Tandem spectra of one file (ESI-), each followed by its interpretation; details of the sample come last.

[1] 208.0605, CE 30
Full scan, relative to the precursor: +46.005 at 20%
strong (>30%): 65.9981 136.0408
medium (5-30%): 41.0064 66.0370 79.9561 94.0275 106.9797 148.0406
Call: Best ion formula, uncertain: C10H10NO4-. Confidence 0.73. Retention 67 s.
Annotated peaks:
148.0406: C8H6NO2- (C2H4O2 lost)
136.0408: C7H6NO2- (C3H4O2 lost)
65.9981: C3NO-

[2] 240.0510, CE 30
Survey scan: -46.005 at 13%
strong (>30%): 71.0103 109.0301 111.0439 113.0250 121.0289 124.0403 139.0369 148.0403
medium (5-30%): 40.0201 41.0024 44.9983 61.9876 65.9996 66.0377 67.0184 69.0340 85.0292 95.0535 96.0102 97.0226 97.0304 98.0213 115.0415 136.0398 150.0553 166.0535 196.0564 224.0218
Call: Ion formula C10H10NO6-; adduct and structure open. Confidence 0.93. Retention 67 s.
Annotated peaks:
224.0218: C9H6NO6- (CH4 lost)
150.0553: C8H8NO2- (C2H2O4 lost)
148.0403: C8H6NO2- (C2H4O4 lost)
136.0398: C7H6NO2-
124.0403: C6H6NO2-
121.0289: C7H5O2-
115.0415: C5H7O3-
113.0250: C5H5O3-
111.0439: C6H7O2-
109.0301: C6H5O2-
97.0304: C5H5O2-
96.0102: C4H2NO2-
85.0292: C4H5O2-
69.0340: C4H5O-
67.0184: C4H3O-
65.9996: C3NO-
44.9983: CHO2-
41.0024: C2HO-
40.0201: C2H2N-

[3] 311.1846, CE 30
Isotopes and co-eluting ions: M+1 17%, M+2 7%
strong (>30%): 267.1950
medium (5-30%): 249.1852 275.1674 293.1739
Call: Ion C17H27O5-, likely [M-H]- of C17H28O5; structure open. Confidence 0.98. Retention 68 s.
Possible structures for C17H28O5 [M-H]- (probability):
11-(2-hydroxy-3,4-dimethyl-5-oxofuran-2-yl)undecanoic acid, CC1=C(C)C(O)(CCCCCCCCCCC(=O)O)OC1=O 0.35
none of these 0.65
Annotated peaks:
293.1739: C17H25O4- (H2O lost)
275.1674: C17H23O3- (2 H2O lost)
267.1950: C16H27O3- (CO2 lost)
249.1852: C16H25O2- (CH2O3 lost)

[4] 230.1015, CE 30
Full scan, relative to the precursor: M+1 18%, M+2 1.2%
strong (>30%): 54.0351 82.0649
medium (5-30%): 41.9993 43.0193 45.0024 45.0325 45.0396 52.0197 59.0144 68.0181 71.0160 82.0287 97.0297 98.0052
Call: Ion C10H16NO5-, likely [M-H]- of C10H17NO5; structure open. Confidence 0.93. Retention 69 s.
Possible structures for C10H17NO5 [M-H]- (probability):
CCOC(=O)C(=O)NC(CC(C)C)C(=O)O (in silico) 0.19
none of these 0.81
Annotated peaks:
97.0297: C5H5O2-
82.0649: C5H8N-
82.0287: C4H4NO-
59.0144: C2H3O2-
54.0351: C3H4N-
52.0197: C3H2N-
43.0193: C2H3O-
41.9993: CNO-

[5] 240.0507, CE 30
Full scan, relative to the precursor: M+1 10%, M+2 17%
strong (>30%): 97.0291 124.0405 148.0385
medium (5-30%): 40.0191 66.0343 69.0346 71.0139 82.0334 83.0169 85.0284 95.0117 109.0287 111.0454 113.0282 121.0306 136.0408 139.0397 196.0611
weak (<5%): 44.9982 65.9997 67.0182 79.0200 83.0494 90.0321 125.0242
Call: Ion C10H10NO6-, likely [M-H]- of C10H11NO6; structure open. Confidence 0.82. Retention 70 s.
Annotated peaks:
196.0611: C9H10NO4- (CO2 lost)
148.0385: C8H6NO2- (C2H4O4 lost)
139.0397: C7H7O3-
136.0408: C7H6NO2-
125.0242: C6H5O3-
124.0405: C6H6NO2-
121.0306: C7H5O2-
111.0454: C6H7O2-
109.0287: C6H5O2-
97.0291: C5H5O2-
85.0284: C4H5O2-
83.0494: C5H7O-
79.0200: C5H3O-
71.0139: C3H3O2-
69.0346: C4H5O-
67.0182: C4H3O-
66.0343: C4H4N-
65.9997: C3NO-
44.9982: CHO2-
40.0191: C2H2N-

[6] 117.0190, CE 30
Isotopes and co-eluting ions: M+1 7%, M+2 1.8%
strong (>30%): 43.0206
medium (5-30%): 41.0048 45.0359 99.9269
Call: Ion C4H5O4-, likely [M-H]- of C4H6O4; structure open. Confidence 0.99. Retention 70 s.
Possible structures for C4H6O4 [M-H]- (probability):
2-ethoxy-2-oxoacetic acid, CCOC(=O)C(=O)O 0.36
none of these 0.64
Annotated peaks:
45.0359: C2H5O- (C2O3 lost)
43.0206: C2H3O- (C2H2O3 lost)
41.0048: C2HO- (C2H4O3 lost)

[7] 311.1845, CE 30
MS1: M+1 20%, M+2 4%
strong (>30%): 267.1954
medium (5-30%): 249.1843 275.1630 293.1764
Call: Ion C17H27O5-, likely [M-H]- of C17H28O5; structure open. Confidence 0.98. Retention 70 s.
Possible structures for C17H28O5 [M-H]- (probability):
11-(2-hydroxy-3,4-dimethyl-5-oxofuran-2-yl)undecanoic acid, CC1=C(C)C(O)(CCCCCCCCCCC(=O)O)OC1=O 0.35
none of these 0.65
Annotated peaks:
293.1764: C17H25O4- (H2O lost)
275.1630: C17H23O3- (2 H2O lost)
267.1954: C16H27O3- (CO2 lost)
249.1843: C16H25O2- (CH2O3 lost)

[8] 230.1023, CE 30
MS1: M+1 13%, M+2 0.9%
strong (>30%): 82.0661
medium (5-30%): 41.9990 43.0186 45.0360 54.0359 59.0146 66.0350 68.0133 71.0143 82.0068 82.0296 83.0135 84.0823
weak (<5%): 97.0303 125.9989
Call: Ion C10H16NO5-, likely [M-H]- of C10H17NO5; structure open. Confidence 0.96. Retention 72 s.
Possible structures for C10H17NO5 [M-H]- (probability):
CCOC(=O)C(=O)NC(CC(C)C)C(=O)O (in silico) 0.19
none of these 0.81
Annotated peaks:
97.0303: C5H5O2-
84.0823: C5H10N-
83.0135: C4H3O2-
82.0661: C5H8N-
82.0296: C4H4NO-
71.0143: C3H3O2-
68.0133: C3H2NO-
66.0350: C4H4N-
59.0146: C2H3O2-
54.0359: C3H4N-
45.0360: C2H5O-
43.0186: C2H3O-
41.9990: CNO-

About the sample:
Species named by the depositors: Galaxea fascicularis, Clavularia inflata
Instrument: ABI Sciex 6600 TripleTOF
Study design: Two symbiotic corals, the stony coral Galaxea fascicularis and the soft coral Clavularia inflata, were exposed to acute heat stress (33 °C for 72 h) or kept at 27 °C. Whole holobiont metabolomes were compared to identify lineage-specific thermal responses.
This injection: material: whole coral holobiont; time: 72 h; method: HILIC, negative mode; treatment: control (27 °C); chromatography: HILIC; ACQUITY UPLC BEH Amide (100 x 2.1mm,1.7um)
Data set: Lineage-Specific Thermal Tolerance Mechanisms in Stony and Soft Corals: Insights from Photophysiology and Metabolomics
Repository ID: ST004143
